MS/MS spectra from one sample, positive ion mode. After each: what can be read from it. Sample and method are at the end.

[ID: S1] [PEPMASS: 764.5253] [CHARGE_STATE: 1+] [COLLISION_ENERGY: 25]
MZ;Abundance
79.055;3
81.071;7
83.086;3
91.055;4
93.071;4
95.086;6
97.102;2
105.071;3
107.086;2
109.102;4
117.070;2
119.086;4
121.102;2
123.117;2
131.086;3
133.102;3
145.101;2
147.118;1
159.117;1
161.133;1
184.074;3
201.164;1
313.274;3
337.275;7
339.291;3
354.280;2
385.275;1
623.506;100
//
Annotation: Lipid: PE 38:6 (C43H74NO8P, [M+H]+). Only the total of carbons and double bonds is known. RT = 8.9 min

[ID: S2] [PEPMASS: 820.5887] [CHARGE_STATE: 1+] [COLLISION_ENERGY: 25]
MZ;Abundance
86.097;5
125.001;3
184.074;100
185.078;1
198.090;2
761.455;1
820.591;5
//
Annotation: The ion is C47H83NO8P+. Class: Glycerophospholipids. (p = 0.99). RT = 8.9 min

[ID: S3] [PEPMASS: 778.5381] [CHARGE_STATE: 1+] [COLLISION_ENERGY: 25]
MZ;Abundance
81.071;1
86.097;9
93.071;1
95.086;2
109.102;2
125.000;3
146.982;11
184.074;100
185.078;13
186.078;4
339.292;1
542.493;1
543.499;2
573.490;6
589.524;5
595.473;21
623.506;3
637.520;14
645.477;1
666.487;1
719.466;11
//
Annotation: The ion is C42H78NNaO8P+. Class: Glycerophospholipids. This ion alone may not settle the call. (p = 0.97). RT = 8.9 min

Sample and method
Acquired on: Thermo Q Exactive Plus Orbitrap
Study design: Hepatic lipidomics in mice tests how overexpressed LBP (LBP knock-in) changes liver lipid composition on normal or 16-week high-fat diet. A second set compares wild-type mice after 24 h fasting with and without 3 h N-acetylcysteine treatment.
Sample: method: positive mode, reversed phase C18; run type: pooled QC; material: Liver; chromatography: Reversed phase; ACQUITY UPLC CSH C18 (100 x 2.1mm,1.7um)
Project: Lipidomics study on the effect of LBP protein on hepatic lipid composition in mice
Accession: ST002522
